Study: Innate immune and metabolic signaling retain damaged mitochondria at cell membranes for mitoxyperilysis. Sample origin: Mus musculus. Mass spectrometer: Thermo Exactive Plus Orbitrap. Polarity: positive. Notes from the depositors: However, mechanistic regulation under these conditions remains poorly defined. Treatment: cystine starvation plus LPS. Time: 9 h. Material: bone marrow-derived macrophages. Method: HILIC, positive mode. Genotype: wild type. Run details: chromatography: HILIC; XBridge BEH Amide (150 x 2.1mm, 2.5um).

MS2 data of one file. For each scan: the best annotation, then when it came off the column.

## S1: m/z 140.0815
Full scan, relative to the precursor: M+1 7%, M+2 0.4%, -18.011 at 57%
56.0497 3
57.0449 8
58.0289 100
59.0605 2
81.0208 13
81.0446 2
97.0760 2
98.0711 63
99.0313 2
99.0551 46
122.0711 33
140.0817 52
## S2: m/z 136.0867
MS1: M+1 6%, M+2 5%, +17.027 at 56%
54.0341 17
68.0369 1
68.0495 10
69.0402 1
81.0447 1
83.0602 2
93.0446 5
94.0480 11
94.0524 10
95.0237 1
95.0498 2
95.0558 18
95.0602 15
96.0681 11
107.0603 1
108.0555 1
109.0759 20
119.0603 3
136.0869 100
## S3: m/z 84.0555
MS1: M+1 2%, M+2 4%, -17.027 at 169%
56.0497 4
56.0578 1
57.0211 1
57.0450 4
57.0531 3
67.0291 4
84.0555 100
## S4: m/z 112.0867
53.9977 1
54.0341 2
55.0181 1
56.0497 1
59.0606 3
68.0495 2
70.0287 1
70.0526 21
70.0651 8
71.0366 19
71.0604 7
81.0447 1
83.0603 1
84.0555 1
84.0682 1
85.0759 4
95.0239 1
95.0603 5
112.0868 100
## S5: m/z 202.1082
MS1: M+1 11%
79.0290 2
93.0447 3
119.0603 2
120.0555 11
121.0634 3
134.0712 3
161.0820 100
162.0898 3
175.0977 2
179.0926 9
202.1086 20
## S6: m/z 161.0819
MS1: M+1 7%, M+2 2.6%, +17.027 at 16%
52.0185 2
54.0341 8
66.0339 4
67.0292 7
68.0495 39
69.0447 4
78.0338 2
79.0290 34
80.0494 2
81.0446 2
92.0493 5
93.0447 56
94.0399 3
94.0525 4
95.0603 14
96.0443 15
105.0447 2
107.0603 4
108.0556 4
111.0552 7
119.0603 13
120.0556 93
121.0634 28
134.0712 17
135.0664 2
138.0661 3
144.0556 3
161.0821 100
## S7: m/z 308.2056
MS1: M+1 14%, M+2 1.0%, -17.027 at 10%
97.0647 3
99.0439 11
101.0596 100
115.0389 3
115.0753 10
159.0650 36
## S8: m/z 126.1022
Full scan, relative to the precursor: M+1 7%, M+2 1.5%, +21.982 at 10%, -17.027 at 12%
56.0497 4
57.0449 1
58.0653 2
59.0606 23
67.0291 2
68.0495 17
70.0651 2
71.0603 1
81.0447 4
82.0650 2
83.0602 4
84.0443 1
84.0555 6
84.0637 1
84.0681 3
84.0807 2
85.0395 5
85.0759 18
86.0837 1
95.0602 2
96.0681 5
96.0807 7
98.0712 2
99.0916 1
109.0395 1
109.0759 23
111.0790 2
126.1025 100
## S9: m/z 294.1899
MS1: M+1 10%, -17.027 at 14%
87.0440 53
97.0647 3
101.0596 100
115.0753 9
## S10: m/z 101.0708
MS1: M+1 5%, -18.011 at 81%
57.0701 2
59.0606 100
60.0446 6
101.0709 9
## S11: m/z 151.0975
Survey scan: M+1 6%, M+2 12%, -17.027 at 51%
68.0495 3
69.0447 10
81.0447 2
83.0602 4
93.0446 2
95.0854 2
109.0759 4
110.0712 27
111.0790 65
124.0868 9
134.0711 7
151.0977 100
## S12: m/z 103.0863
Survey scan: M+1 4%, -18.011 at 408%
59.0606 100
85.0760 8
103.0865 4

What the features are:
S1 (140.0815): The ion is C6H10N3O+. Observed at 60 s.
Peak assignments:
  57.0449 C2H5N2+ loss of C4H5NO
  58.0289 C2H4NO+ loss of C4H6N2
  81.0208 C4H3NO+•
  98.0711 C4H8N3+ loss of C2H2O
  99.0551 C4H7N2O+ loss of C2H3N
  122.0711 C6H8N3+ loss of H2O
  140.0817 precursor
S2 (136.0867): The ion is C7H10N3+. Observed at 142 s.
Peak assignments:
  54.0341 C3H4N+ loss of C4H6N2
  68.0495 C4H6N+ loss of C3H4N2
  83.0602 C4H7N2+ loss of C3H3N
  93.0446 C5H5N2+ loss of C2H5N
  94.0524 C5H6N2+•
  95.0602 C5H7N2+ loss of C2H3N
  108.0555 C5H6N3+ loss of C2H4
  109.0759 C6H9N2+ loss of HCN
  119.0603 C7H7N2+ loss of NH3
  136.0869 precursor
S3 (84.0555): Best ion formula, uncertain: C3H6N3+. Observed at 73 s.
Peak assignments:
  57.0450 C2H5N2+ loss of HCN
  67.0291 C3H3N2+ loss of NH3
  84.0555 precursor
S4 (112.0867): The ion is C5H10N3+. Observed at 20 s.
Peak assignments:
  54.0341 C3H4N+ loss of C2H6N2
  56.0497 C3H6N+ loss of C2H4N2
  59.0606 C2H7N2+ loss of C3H3N
  68.0495 C4H6N+ loss of CH4N2
  70.0651 C4H8N+ loss of CH2N2
  71.0604 C3H7N2+ loss of C2H3N
  81.0447 C4H5N2+ loss of CH5N
  83.0603 C4H7N2+ loss of CH3N
  85.0759 C4H9N2+ loss of HCN
  95.0603 C5H7N2+ loss of NH3
  112.0868 precursor
S5 (202.1082): The ion is C10H12N5+. Observed at 90 s.
Peak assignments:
  120.0555 C6H6N3+ loss of C4H6N2
  161.0820 C8H9N4+ loss of C2H3N
  202.1086 precursor
S6 (161.0819): The ion is C8H9N4+. Observed at 164 s.
Peak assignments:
  54.0341 C3H4N+ loss of C5H5N3
  66.0339 C4H4N+ loss of C4H5N3
  67.0292 C3H3N2+ loss of C5H6N2
  68.0495 C4H6N+ loss of C4H3N3
  69.0447 C3H5N2+ loss of C5H4N2
  79.0290 C4H3N2+ loss of C4H6N2
  92.0493 C6H6N+ loss of C2H3N3
  93.0447 C5H5N2+ loss of C3H4N2
  95.0603 C5H7N2+ loss of C3H2N2
  107.0603 C6H7N2+ loss of C2H2N2
  108.0556 C5H6N3+ loss of C3H3N
  119.0603 C7H7N2+ loss of CH2N2
  120.0556 C6H6N3+ loss of C2H3N
  121.0634 C6H7N3+•
  134.0712 C7H8N3+ loss of HCN
  161.0821 precursor
S7 (308.2056): The ion is C14H30NO6+. Observed at 235 s.
Peak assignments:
  99.0439 C5H7O2+
  101.0596 C5H9O2+
  115.0753 C6H11O2+ loss of C8H19NO4
  159.0650 C7H11O4+ loss of C7H19NO2
S8 (126.1022): The ion is C6H12N3+. Observed at 46 s.
Peak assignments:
  56.0497 C3H6N+ loss of C3H6N2
  57.0449 C2H5N2+ loss of C4H7N
  58.0653 C3H8N+ loss of C3H4N2
  59.0606 C2H7N2+ loss of C4H5N
  67.0291 C3H3N2+ loss of C3H9N
  68.0495 C4H6N+ loss of C2H6N2
  70.0651 C4H8N+ loss of C2H4N2
  71.0603 C3H7N2+ loss of C3H5N
  81.0447 C4H5N2+ loss of C2H7N
  82.0650 C5H8N+ loss of CH4N2
  83.0602 C4H7N2+ loss of C2H5N
  84.0555 C3H6N3+ loss of C3H6
  84.0807 C5H10N+ loss of CH2N2
  85.0759 C4H9N2+ loss of C2H3N
  95.0602 C5H7N2+ loss of CH5N
  98.0712 C4H8N3+ loss of C2H4
  99.0916 C5H11N2+ loss of HCN
  109.0759 C6H9N2+ loss of NH3
  126.1025 precursor
S9 (294.1899): The ion is C13H28NO6+. Observed at 237 s.
Peak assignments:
  87.0440 C4H7O2+
  101.0596 C5H9O2+ loss of C8H19NO4
  115.0753 C6H11O2+ loss of C7H17NO4
S10 (101.0708): C4H9N2O+; most likely C4H8N2O as [M+H]+. No structure assigned. Observed at 50 s.
Candidates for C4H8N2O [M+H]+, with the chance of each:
  N-(1-aminoethylidene)acetamide, CC(=O)N=C(C)N (0.14)
  N-(methyliminomethyl)acetamide, CN=CNC(C)=O (0.05)
  something else (0.81)
Peak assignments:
  59.0606 C2H7N2+ loss of C2H2O
  60.0446 C2H6NO+ loss of C2H3N
  101.0709 precursor
S11 (151.0975): The ion is C7H11N4+. Observed at 65 s.
Peak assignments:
  68.0495 C4H6N+ loss of C3H5N3
  69.0447 C3H5N2+ loss of C4H6N2
  83.0602 C4H7N2+ loss of C3H4N2
  109.0759 C6H9N2+ loss of CH2N2
  110.0712 C5H8N3+ loss of C2H3N
  124.0868 C6H10N3+ loss of HCN
  134.0711 C7H8N3+ loss of NH3
  151.0977 precursor
S12 (103.0863): C4H11N2O+; most likely C4H10N2O as [M+H]+. No structure assigned. Observed at 4 s.
Peak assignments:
  59.0606 C2H7N2+ loss of C2H4O
  85.0760 C4H9N2+ loss of H2O
  103.0865 precursor
